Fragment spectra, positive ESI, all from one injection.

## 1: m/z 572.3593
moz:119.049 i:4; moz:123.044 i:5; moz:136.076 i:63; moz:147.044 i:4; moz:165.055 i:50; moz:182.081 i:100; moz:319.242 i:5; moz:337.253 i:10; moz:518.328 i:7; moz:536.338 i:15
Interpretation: Likely formula C33H49NO7 ([M+H]+, ion C33H50NO7+). Likely class: Steroids and steroid derivatives. Elutes at 3.8 min.
Peak formulas, by exact mass: m/z 536.338 C33H46NO5+; m/z 518.328 C33H44NO4+; m/z 337.253 C24H33O+; m/z 319.242 C24H31+; m/z 182.081 C9H12NO3+; m/z 165.055 C9H9O3+; m/z 147.044 C9H7O2+; m/z 136.076 C8H10NO+; m/z 123.044 C7H7O2+; m/z 119.049 C8H7O+

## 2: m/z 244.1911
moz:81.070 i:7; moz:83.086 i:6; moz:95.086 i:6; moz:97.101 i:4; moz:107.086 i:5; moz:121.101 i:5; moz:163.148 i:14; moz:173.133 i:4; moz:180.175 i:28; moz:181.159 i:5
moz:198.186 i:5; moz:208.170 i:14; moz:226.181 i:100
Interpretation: Likely formula C13H25NO3 ([M+H]+, ion C13H26NO3+). Likely class: Fatty Acyls. Elutes at 3.7 min.
Possible structures for C13H25NO3 [M+H]+ (probability): 13-amino-13-oxotridecanoic acid, NC(=O)CCCCCCCCCCCC(=O)O (in silico) 0.21; something else 0.79
Peak formulas, by exact mass: m/z 226.181 C13H24NO2+; m/z 208.170 C13H22NO+; m/z 198.186 C12H24NO+; m/z 181.159 C12H21O+; m/z 180.175 C12H22N+; m/z 173.133 C13H17+; m/z 163.148 C12H19+; m/z 121.101 C9H13+; m/z 107.086 C8H11+; m/z 97.101 C7H13+; m/z 95.086 C7H11+; m/z 83.086 C6H11+; m/z 81.070 C6H9+

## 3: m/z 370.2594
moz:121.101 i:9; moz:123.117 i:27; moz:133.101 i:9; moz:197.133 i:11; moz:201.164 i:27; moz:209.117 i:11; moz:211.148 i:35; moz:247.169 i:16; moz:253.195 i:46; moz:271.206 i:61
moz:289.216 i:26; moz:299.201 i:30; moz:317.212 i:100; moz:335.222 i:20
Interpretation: Likely formula C20H32O5 ([M+NH4]+, ion C20H36NO5+). Elutes at 3.8 min.
Peak formulas, by exact mass: m/z 335.222 C20H31O4+; m/z 317.212 C20H29O3+; m/z 299.201 C20H27O2+; m/z 289.216 C19H29O2+; m/z 271.206 C19H27O+; m/z 253.195 C19H25+; m/z 209.117 C12H17O3+; m/z 201.164 C15H21+; m/z 197.133 C15H17+; m/z 133.101 C10H13+; m/z 123.117 C9H15+; m/z 121.101 C9H13+

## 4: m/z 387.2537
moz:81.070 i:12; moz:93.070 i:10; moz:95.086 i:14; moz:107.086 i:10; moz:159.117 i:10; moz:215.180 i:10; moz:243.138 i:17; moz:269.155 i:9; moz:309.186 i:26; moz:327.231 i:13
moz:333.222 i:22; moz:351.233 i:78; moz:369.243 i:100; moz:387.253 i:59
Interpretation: The ion is C24H35O4+. May be an in-source fragment. Elutes at 3.6 min.
Peak formulas, by exact mass: m/z 387.253 C24H35O4+ (precursor); m/z 369.243 C24H33O3+; m/z 351.233 C24H31O2+; m/z 333.222 C24H29O+; m/z 309.186 C21H25O2+; m/z 269.155 C18H21O2+; m/z 243.138 C16H19O2+; m/z 215.180 C16H23+; m/z 159.117 C12H15+; m/z 107.086 C8H11+; m/z 95.086 C7H11+; m/z 93.070 C7H9+; m/z 81.070 C6H9+

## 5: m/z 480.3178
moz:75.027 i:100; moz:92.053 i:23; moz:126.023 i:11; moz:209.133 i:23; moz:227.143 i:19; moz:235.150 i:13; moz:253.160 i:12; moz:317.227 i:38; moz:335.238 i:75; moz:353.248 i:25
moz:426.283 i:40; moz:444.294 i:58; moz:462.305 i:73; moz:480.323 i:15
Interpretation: Likely formula C27H45NO4S ([M+H]+, ion C27H46NO4S+). Elutes at 4.2 min.
Possible structures for C27H45NO4S [M+H]+ (probability): CSCCNC(=O)CCC(C)C1CCC2C3C(O)CC4CC(O)CCC4(C)C3CC(=O)C12C (in silico) 0.14; something else 0.86
Peak formulas, by exact mass: m/z 462.305 C27H44NO3S+; m/z 444.294 C27H42NO2S+; m/z 426.283 C27H40NOS+; m/z 353.248 C24H33O2+; m/z 335.238 C24H31O+; m/z 317.227 C24H29+; m/z 253.160 C18H21O+; m/z 235.150 C18H19+; m/z 227.143 C16H19O+; m/z 209.133 C16H17+; m/z 126.023 C2H8NO3S+; m/z 92.053 C3H10NS+; m/z 75.027 C3H7S+

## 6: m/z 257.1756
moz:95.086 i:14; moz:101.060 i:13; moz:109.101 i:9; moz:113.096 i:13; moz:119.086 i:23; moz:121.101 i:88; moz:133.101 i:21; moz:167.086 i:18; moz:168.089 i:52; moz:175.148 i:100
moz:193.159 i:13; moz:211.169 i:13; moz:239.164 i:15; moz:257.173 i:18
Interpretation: Likely formula C14H24O4 ([M+H]+, ion C14H25O4+). Elutes at 3.6 min.
Peak formulas, by exact mass: m/z 257.173 C14H25O4+ (precursor); m/z 239.164 C14H23O3+; m/z 211.169 C13H23O2+; m/z 193.159 C13H21O+; m/z 175.148 C13H19+; m/z 133.101 C10H13+; m/z 121.101 C9H13+; m/z 119.086 C9H11+; m/z 113.096 C7H13O+; m/z 109.101 C8H13+; m/z 101.060 C5H9O2+; m/z 95.086 C7H11+

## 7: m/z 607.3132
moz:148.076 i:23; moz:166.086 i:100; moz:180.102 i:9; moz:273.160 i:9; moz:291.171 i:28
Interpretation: The ion is C33H43N4O7+. Likely class: Tetrapyrroles and derivatives. Elutes at 3.8 min.
Peak formulas, by exact mass: m/z 291.171 C16H23N2O3+; m/z 273.160 C16H21N2O2+; m/z 180.102 C10H14NO2+; m/z 166.086 C9H12NO2+; m/z 148.076 C9H10NO+

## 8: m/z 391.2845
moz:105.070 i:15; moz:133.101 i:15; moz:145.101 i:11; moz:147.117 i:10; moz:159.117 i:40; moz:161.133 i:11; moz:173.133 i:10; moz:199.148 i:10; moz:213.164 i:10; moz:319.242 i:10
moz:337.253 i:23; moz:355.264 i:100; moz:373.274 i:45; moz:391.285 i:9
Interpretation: The ion is C24H39O4+. Elutes at 4.1 min.
Peak formulas, by exact mass: m/z 391.285 C24H39O4+ (precursor); m/z 373.274 C24H37O3+; m/z 355.264 C24H35O2+; m/z 337.253 C24H33O+; m/z 319.242 C24H31+; m/z 213.164 C16H21+; m/z 199.148 C15H19+; m/z 173.133 C13H17+; m/z 161.133 C12H17+; m/z 159.117 C12H15+; m/z 147.117 C11H15+; m/z 145.101 C11H13+; m/z 133.101 C10H13+; m/z 105.070 C8H9+

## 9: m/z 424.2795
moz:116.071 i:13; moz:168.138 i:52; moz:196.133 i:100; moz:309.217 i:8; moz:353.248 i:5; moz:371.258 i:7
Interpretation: Likely formula C22H37N3O5 ([M+H]+, ion C22H38N3O5+). Elutes at 3.6 min.
Peak formulas, by exact mass: m/z 309.217 C17H29N2O3+; m/z 196.133 C11H18NO2+; m/z 168.138 C10H18NO+; m/z 116.071 C5H10NO2+

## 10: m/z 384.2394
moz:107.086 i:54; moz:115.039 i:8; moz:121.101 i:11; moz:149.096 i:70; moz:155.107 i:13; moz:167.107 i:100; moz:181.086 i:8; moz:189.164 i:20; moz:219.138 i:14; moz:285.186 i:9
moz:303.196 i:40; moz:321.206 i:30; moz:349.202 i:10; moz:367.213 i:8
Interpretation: Likely formula C20H30O6 ([M+NH4]+, ion C20H34NO6+). Elutes at 3.9 min.
Peak formulas, by exact mass: m/z 367.213 C20H31O6+; m/z 349.202 C20H29O5+; m/z 321.206 C19H29O4+; m/z 303.196 C19H27O3+; m/z 285.186 C19H25O2+; m/z 219.138 C14H19O2+; m/z 189.164 C14H21+; m/z 181.086 C10H13O3+; m/z 167.107 C10H15O2+; m/z 155.107 C9H15O2+; m/z 149.096 C10H13O+; m/z 121.101 C9H13+; m/z 115.039 C5H7O3+; m/z 107.086 C8H11+

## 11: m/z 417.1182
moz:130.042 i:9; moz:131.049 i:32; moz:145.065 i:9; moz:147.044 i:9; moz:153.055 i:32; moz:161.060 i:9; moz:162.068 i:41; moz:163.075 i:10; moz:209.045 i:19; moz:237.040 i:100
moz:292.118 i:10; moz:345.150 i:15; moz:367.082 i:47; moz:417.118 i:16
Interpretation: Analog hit: Cleomiscosin A | COc1cc(C2Oc3c(OC)cc4ccc(=O)oc4c3OC2CO)ccc1O | [M+H]+ | delta +30.0106 | +CH2O. So [M+H]+ of C21H20O9. The scaffold is a hypothesis. Elutes at 3.7 min.
Peak formulas, by exact mass: m/z 417.118 C21H21O9+ (precursor); m/z 367.082 C20H15O7+; m/z 237.040 C11H9O6+; m/z 209.045 C10H9O5+; m/z 163.075 C10H11O2+; m/z 162.068 C10H10O2+•; m/z 161.060 C10H9O2+; m/z 153.055 C8H9O3+; m/z 147.044 C9H7O2+; m/z 145.065 C10H9O+; m/z 131.049 C9H7O+

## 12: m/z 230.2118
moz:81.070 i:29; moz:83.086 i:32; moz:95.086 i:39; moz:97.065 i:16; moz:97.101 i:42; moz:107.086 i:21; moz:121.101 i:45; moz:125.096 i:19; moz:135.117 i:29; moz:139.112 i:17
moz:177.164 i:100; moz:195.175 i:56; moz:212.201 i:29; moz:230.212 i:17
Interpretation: Likely formula C13H27NO2 ([M+H]+, ion C13H28NO2+). Elutes at 3.8 min.
Possible structures for C13H27NO2 [M+H]+ (probability): NC(=O)CCCCCCCCCCCCO (in silico) 0.07; 13-amino-tridecanoic acid, NCCCCCCCCCCCCC(=O)O 0.05; 12-aminotridecanoic acid, CC(N)CCCCCCCCCCC(=O)O 0.05; something else 0.83
Peak formulas, by exact mass: m/z 230.212 C13H28NO2+ (precursor); m/z 212.201 C13H26NO+; m/z 195.175 C13H23O+; m/z 177.164 C13H21+; m/z 135.117 C10H15+; m/z 125.096 C8H13O+; m/z 121.101 C9H13+; m/z 107.086 C8H11+; m/z 97.101 C7H13+; m/z 97.065 C6H9O+; m/z 95.086 C7H11+; m/z 83.086 C6H11+; m/z 81.070 C6H9+

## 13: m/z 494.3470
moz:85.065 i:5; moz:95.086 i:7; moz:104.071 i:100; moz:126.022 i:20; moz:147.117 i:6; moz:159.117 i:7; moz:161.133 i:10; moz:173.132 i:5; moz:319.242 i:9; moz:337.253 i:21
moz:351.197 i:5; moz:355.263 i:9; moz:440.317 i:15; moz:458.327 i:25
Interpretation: Level 3: related to the [M+H]+ ion of Ala-aMCA, CC(NC(=O)CCC(C)C1CCC2C3C(O)C(O)C4CC(O)CCC4(C)C3CCC12C)C(=O)O, with +CH2 (+14.0157 Da). That gives C28H47NO6 ([M+H]+). Likely change: one more CH2 (methylated form or homolog). Treat the relationship as a lead only. Elutes at 3.8 min.
Peak formulas, by exact mass: m/z 458.327 C28H44NO4+; m/z 440.317 C28H42NO3+; m/z 173.132 C13H17+; m/z 161.133 C12H17+; m/z 159.117 C12H15+; m/z 147.117 C11H15+; m/z 104.071 C4H10NO2+; m/z 95.086 C7H11+; m/z 85.065 C5H9O+

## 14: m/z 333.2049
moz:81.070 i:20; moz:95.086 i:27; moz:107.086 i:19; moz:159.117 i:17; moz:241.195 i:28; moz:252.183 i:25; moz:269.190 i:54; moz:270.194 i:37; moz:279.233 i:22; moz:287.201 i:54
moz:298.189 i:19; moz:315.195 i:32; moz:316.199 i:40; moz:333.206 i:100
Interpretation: Likely formula C20H28O4 ([M+H]+, ion C20H29O4+). Elutes at 3.9 min.
Peak formulas, by exact mass: m/z 333.206 C20H29O4+ (precursor); m/z 315.195 C20H27O3+; m/z 287.201 C19H27O2+; m/z 269.190 C19H25O+; m/z 241.195 C18H25+; m/z 159.117 C12H15+; m/z 107.086 C8H11+; m/z 95.086 C7H11+; m/z 81.070 C6H9+

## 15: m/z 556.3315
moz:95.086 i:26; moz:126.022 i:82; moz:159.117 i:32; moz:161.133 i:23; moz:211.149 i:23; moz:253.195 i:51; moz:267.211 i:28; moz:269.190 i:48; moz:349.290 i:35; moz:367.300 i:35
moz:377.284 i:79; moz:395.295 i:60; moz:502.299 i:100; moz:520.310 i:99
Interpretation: Likely formula C29H49NO7S ([M+H]+, ion C29H50NO7S+). Elutes at 3.7 min.
Peak formulas, by exact mass: m/z 520.310 C29H46NO5S+; m/z 502.299 C29H44NO4S+; m/z 395.295 C27H39O2+; m/z 377.284 C27H37O+; m/z 367.300 C26H39O+; m/z 349.290 C26H37+; m/z 269.190 C19H25O+; m/z 267.211 C20H27+; m/z 253.195 C19H25+; m/z 211.149 C16H19+; m/z 161.133 C12H17+; m/z 159.117 C12H15+; m/z 126.022 C2H8NO3S+; m/z 95.086 C7H11+

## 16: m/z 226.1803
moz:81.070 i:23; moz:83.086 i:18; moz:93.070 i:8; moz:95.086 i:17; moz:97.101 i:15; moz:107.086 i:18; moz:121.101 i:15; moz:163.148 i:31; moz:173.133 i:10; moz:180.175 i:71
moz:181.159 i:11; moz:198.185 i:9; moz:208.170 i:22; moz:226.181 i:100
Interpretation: Level 3: related to the [M+H-H2O]+ ion of Brassylic acid, O=C(O)CCCCCCCCCCCC(=O)O, with +HN -O (-0.9840 Da). Ion formula C13H24NO2+. The scaffold is a hypothesis. Elutes at 3.7 min.
Peak formulas, by exact mass: m/z 226.181 C13H24NO2+ (precursor); m/z 208.170 C13H22NO+; m/z 181.159 C12H21O+; m/z 180.175 C12H22N+; m/z 173.133 C13H17+; m/z 163.148 C12H19+; m/z 121.101 C9H13+; m/z 107.086 C8H11+; m/z 97.101 C7H13+; m/z 95.086 C7H11+; m/z 93.070 C7H9+; m/z 83.086 C6H11+; m/z 81.070 C6H9+

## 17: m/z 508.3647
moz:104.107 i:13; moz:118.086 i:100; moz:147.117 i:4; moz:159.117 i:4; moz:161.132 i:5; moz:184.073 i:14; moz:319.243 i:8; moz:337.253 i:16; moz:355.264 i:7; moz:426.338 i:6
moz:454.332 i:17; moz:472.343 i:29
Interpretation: Likely formula C29H49NO6 ([M+H]+, ion C29H50NO6+). Elutes at 4.1 min.
Peak formulas, by exact mass: m/z 472.343 C29H46NO4+; m/z 454.332 C29H44NO3+; m/z 426.338 C28H44NO2+; m/z 184.073 C9H12O4+•; m/z 161.132 C12H17+; m/z 159.117 C12H15+; m/z 147.117 C11H15+; m/z 118.086 C5H12NO2+; m/z 104.107 C5H14NO+

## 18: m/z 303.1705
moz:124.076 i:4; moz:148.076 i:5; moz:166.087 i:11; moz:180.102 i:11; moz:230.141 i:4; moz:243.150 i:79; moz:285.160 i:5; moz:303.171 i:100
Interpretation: The ion is C17H23N2O3+. Elutes at 3.9 min.
Peak formulas, by exact mass: m/z 303.171 C17H23N2O3+ (precursor); m/z 285.160 C17H21N2O2+; m/z 243.150 C15H19N2O+; m/z 180.102 C10H14NO2+; m/z 166.087 C9H12NO2+; m/z 148.076 C9H10NO+; m/z 124.076 C7H10NO+

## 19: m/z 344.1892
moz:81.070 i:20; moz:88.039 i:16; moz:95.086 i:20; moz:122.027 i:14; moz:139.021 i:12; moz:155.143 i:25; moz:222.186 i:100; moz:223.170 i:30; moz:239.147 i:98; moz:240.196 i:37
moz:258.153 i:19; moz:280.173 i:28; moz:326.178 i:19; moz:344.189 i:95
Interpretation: Likely formula C17H29NO4S ([M+H]+, ion C17H30NO4S+). Elutes at 4.0 min.
Peak formulas, by exact mass: m/z 344.189 C17H30NO4S+ (precursor); m/z 326.178 C17H28NO3S+; m/z 280.173 C16H26NOS+; m/z 258.153 C13H24NO2S+; m/z 240.196 C14H26NO2+; m/z 239.147 C14H23OS+; m/z 223.170 C14H23O2+; m/z 222.186 C14H24NO+; m/z 155.143 C10H19O+; m/z 139.021 C7H7OS+; m/z 122.027 C3H8NO2S+; m/z 95.086 C7H11+; m/z 88.039 C3H6NO2+; m/z 81.070 C6H9+

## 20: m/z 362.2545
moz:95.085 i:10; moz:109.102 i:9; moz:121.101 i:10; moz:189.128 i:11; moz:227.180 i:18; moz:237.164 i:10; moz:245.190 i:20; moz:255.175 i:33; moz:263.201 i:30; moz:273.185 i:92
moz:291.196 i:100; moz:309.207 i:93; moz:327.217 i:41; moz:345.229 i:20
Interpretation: Likely formula C18H32O6 ([M+NH4]+, ion C18H36NO6+). Elutes at 4.0 min.
Peak formulas, by exact mass: m/z 345.229 C18H33O6+; m/z 327.217 C18H31O5+; m/z 309.207 C18H29O4+; m/z 291.196 C18H27O3+; m/z 273.185 C18H25O2+; m/z 263.201 C17H27O2+; m/z 245.190 C17H25O+; m/z 227.180 C17H23+; m/z 189.128 C13H17O+; m/z 121.101 C9H13+; m/z 109.102 C8H13+; m/z 95.085 C7H11+

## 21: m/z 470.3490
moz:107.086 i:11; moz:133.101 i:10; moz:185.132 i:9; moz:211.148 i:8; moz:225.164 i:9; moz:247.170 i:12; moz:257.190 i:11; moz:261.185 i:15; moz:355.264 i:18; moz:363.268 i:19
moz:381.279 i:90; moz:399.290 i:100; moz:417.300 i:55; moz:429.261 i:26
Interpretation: Likely formula C26H44O6 ([M+NH4]+, ion C26H48NO6+). Elutes at 3.9 min.
Possible structures for C26H44O6 [M+NH4]+ (probability): CCC1C(O)C2C(CC(O)C3(C)C2CC(O)C3C(C)CCC(=O)O)C2(C)CCC(O)CC12 0.10; CCC1C(O)C2C(CC(O)C3(C)C(CCC(CO)C(=O)O)CCC23)C2(C)CCC(O)CC12 0.03; CCC1C(O)C2C(CC(O)C3(C)C(C(C)CC(O)C(=O)O)CCC23)C2(C)CCC(O)CC12 0.03; CC(O)C1C(O)C2C(CC(O)C3(C)C(C(C)CCC(=O)O)CCC23)C2(C)CCC(O)CC12 (in silico) 0.03; something else 0.81
Peak formulas, by exact mass: m/z 417.300 C26H41O4+; m/z 399.290 C26H39O3+; m/z 381.279 C26H37O2+; m/z 355.264 C24H35O2+; m/z 257.190 C18H25O+; m/z 247.170 C16H23O2+; m/z 225.164 C17H21+; m/z 211.148 C16H19+; m/z 185.132 C14H17+; m/z 133.101 C10H13+; m/z 107.086 C8H11+

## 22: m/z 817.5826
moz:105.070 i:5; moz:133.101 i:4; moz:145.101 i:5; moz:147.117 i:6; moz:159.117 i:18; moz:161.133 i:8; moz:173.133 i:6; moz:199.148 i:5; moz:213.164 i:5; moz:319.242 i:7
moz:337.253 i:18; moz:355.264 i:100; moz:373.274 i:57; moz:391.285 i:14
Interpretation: The ion is C48H81O10+. Elutes at 4.0 min.
Possible structures for C24H40O5 [2M+H]+ (probability): Muricholic acid, CC(CCC(=O)O)C1CCC2C3C(O)C(O)C4CC(O)CCC4(C)C3CCC12C 0.30; something else 0.70
Peak formulas, by exact mass: m/z 391.285 C24H39O4+; m/z 373.274 C24H37O3+; m/z 355.264 C24H35O2+; m/z 337.253 C24H33O+; m/z 319.242 C24H31+; m/z 213.164 C16H21+; m/z 199.148 C15H19+; m/z 173.133 C13H17+; m/z 161.133 C12H17+; m/z 159.117 C12H15+; m/z 147.117 C11H15+; m/z 145.101 C11H13+; m/z 133.101 C10H13+; m/z 105.070 C8H9+

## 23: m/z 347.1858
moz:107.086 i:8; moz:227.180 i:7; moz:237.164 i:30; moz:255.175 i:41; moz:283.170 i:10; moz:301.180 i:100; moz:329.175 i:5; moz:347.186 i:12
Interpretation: Likely formula C20H26O5 ([M+H]+, ion C20H27O5+). Elutes at 3.7 min.
Peak formulas, by exact mass: m/z 347.186 C20H27O5+ (precursor); m/z 329.175 C20H25O4+; m/z 301.180 C19H25O3+; m/z 283.170 C19H23O2+; m/z 255.175 C18H23O+; m/z 237.164 C18H21+; m/z 227.180 C17H23+; m/z 107.086 C8H11+

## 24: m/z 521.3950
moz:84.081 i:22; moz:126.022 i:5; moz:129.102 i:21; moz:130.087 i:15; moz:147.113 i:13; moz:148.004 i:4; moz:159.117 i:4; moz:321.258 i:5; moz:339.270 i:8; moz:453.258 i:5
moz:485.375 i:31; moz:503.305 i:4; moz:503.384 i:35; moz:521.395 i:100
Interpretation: Likely formula C30H52N2O5 ([M+H]+, ion C30H53N2O5+). Elutes at 3.6 min.
Peak formulas, by exact mass: m/z 521.395 C30H53N2O5+ (precursor); m/z 503.384 C30H51N2O4+; m/z 485.375 C30H49N2O3+; m/z 159.117 C12H15+; m/z 147.113 C6H15N2O2+; m/z 130.087 C6H12NO2+; m/z 129.102 C6H13N2O+; m/z 84.081 C5H10N+

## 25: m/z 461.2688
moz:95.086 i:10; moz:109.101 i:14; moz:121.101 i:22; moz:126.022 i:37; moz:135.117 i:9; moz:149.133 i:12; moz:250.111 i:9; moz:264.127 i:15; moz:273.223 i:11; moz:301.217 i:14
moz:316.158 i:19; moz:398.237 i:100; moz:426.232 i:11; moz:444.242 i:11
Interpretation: Likely formula C22H37NO6S ([M+NH4]+, ion C22H41N2O6S+). Elutes at 3.8 min.
Peak formulas, by exact mass: m/z 444.242 C22H38NO6S+; m/z 426.232 C22H36NO5S+; m/z 398.237 C21H36NO4S+; m/z 316.158 C15H26NO4S+; m/z 301.217 C20H29O2+; m/z 273.223 C19H29O+; m/z 264.127 C11H22NO4S+; m/z 250.111 C10H20NO4S+; m/z 149.133 C11H17+; m/z 135.117 C10H15+; m/z 126.022 C2H8NO3S+; m/z 121.101 C9H13+; m/z 109.101 C8H13+; m/z 95.086 C7H11+

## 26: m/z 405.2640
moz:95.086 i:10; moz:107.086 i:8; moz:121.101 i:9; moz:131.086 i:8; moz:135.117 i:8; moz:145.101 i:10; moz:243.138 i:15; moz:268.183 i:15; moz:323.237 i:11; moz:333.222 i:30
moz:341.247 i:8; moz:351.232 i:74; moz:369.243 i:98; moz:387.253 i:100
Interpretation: The ion is C24H37O5+. May be an in-source fragment. Elutes at 3.6 min.
Peak formulas, by exact mass: m/z 387.253 C24H35O4+; m/z 369.243 C24H33O3+; m/z 351.232 C24H31O2+; m/z 341.247 C23H33O2+; m/z 333.222 C24H29O+; m/z 323.237 C23H31O+; m/z 268.183 C19H24O+•; m/z 243.138 C16H19O2+; m/z 145.101 C11H13+; m/z 135.117 C10H15+; m/z 131.086 C10H11+; m/z 121.101 C9H13+; m/z 107.086 C8H11+; m/z 95.086 C7H11+

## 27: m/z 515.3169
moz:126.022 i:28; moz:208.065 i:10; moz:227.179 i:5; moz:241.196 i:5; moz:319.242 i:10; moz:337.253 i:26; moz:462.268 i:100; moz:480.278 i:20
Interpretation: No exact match. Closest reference: Taurochenodeoxycholic acid, CC(CCC(=O)NCCS(=O)(=O)O)C1CCC2C3C(O)CC4CC(O)CCC4(C)C3CCC12C ([M+NH4]+ 517.3306), shifted by -2.0157 (-H2). So [M+NH4]+ of C26H43NO6S. The scaffold is a hypothesis. Elutes at 4.0 min.
Peak formulas, by exact mass: m/z 480.278 C26H42NO5S+; m/z 462.268 C26H40NO4S+; m/z 241.196 C18H25+; m/z 208.065 C7H14NO4S+; m/z 126.022 C2H8NO3S+

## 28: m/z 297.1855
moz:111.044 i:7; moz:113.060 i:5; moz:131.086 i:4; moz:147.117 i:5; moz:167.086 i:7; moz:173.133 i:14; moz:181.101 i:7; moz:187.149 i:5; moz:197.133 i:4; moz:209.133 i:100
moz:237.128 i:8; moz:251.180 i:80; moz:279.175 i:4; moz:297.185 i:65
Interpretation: Likely formula C20H24O2 ([M+H]+, ion C20H25O2+). Elutes at 3.8 min.
Possible structures for C20H24O2 [M+H]+ (probability): CC(C)c1ccc2c(c1)CCC1C3=C(CCC21C)C(=O)OC3 0.44; something else 0.56
Peak formulas, by exact mass: m/z 297.185 C20H25O2+ (precursor); m/z 279.175 C20H23O+; m/z 251.180 C19H23+; m/z 237.128 C17H17O+; m/z 209.133 C16H17+; m/z 197.133 C15H17+; m/z 187.149 C14H19+; m/z 181.101 C14H13+; m/z 173.133 C13H17+; m/z 167.086 C13H11+; m/z 147.117 C11H15+; m/z 131.086 C10H11+; m/z 113.060 C6H9O2+; m/z 111.044 C6H7O2+

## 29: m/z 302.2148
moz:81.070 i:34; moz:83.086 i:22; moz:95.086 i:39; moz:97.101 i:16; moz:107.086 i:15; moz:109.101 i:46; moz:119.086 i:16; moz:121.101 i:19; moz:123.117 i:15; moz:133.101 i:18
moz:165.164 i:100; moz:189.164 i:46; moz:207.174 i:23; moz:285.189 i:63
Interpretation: The ion is C16H32NO2S+. Elutes at 4.2 min.
Peak formulas, by exact mass: m/z 285.189 C16H29O2S+; m/z 207.174 C14H23O+; m/z 189.164 C14H21+; m/z 165.164 C12H21+; m/z 133.101 C10H13+; m/z 123.117 C9H15+; m/z 121.101 C9H13+; m/z 119.086 C9H11+; m/z 109.101 C8H13+; m/z 107.086 C8H11+; m/z 97.101 C7H13+; m/z 95.086 C7H11+; m/z 83.086 C6H11+; m/z 81.070 C6H9+

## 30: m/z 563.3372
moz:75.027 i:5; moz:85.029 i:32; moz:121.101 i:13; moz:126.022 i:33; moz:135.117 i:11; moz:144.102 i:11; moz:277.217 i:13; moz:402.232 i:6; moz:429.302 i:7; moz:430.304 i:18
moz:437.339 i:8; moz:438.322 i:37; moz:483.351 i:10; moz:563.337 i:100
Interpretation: Likely formula C27H50N2O8S ([M+H]+, ion C27H51N2O8S+). Elutes at 3.8 min.
Possible structures for C27H50N2O8S [M+H]+ (probability): C[N+](C)(C)CC(CC(=O)[O-])OC(=O)CCCCCCCC=CCCCCCCCC(=O)NCCS(=O)(=O)O (in silico) 0.19; something else 0.81
Peak formulas, by exact mass: m/z 563.337 C27H51N2O8S+ (precursor); m/z 438.322 C25H44NO5+; m/z 437.339 C25H45N2O4+; m/z 429.302 C24H45O4S+; m/z 402.232 C20H36NO5S+; m/z 277.217 C18H29O2+; m/z 144.102 C7H14NO2+; m/z 135.117 C10H15+; m/z 126.022 C2H8NO3S+; m/z 121.101 C9H13+; m/z 85.029 C4H5O2+; m/z 75.027 C3H7S+

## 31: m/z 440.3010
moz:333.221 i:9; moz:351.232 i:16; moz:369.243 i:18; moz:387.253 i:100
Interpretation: Likely formula C24H38O6 ([M+NH4]+, ion C24H42NO6+). Elutes at 3.8 min.
Possible structures for C24H38O6 [M+NH4]+ (probability): CC(CCC(=O)O)C1CCC2C3C(O)CC4CC(O)CCC4(C)C3C(=O)C(O)C12C 0.09; CC(CCC(=O)O)C1CCC2C3C(O)CC4CC(O)CCC4(C)C3CC(=O)OC12C 0.06; CC(CCC(=O)O)C1CCC2C3C(O)C(=O)C4CC(O)CCC4(C)C3CC(O)C12C 0.04; CC(CC(O)C(=O)O)C1CCC2C3C(O)CC4CC(=O)CCC4(C)C3CC(O)C12C (in silico) 0.03; CC(CCC(=O)O)C1CCC2C3C(O)CC4CC(O)CCC4(C)C3(O)CC(=O)C12C 0.03; something else 0.75
Peak formulas, by exact mass: m/z 387.253 C24H35O4+; m/z 369.243 C24H33O3+; m/z 351.232 C24H31O2+

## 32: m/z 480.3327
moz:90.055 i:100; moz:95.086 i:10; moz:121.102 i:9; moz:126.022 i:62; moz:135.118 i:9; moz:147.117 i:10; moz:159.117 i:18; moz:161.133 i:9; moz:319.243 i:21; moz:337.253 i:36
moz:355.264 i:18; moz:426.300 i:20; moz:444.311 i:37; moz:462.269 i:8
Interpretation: Likely formula C27H45NO6 ([M+H]+, ion C27H46NO6+). Elutes at 3.6 min.
Peak formulas, by exact mass: m/z 444.311 C27H42NO4+; m/z 426.300 C27H40NO3+; m/z 355.264 C24H35O2+; m/z 337.253 C24H33O+; m/z 319.243 C24H31+; m/z 161.133 C12H17+; m/z 159.117 C12H15+; m/z 147.117 C11H15+; m/z 135.118 C10H15+; m/z 121.102 C9H13+; m/z 95.086 C7H11+; m/z 90.055 C3H8NO2+

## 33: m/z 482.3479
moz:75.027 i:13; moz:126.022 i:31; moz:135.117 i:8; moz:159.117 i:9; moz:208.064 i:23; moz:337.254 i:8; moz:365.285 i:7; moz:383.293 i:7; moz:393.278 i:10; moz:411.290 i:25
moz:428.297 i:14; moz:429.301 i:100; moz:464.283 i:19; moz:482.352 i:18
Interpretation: Likely formula C27H44O6 ([M+NH4]+, ion C27H48NO6+). Likely class: Steroids and steroid derivatives. Elutes at 3.9 min.
Peak formulas, by exact mass: m/z 482.352 C27H48NO6+ (precursor); m/z 429.301 C27H41O4+; m/z 411.290 C27H39O3+; m/z 393.278 C27H37O2+; m/z 383.293 C26H39O2+; m/z 365.285 C26H37O+; m/z 337.254 C24H33O+; m/z 159.117 C12H15+; m/z 135.117 C10H15+

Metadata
Organism or sample type: Mus musculus
MS platform: Q Exactive
Material: feces
Project: IHCair BSH mouse fecal QE
Repository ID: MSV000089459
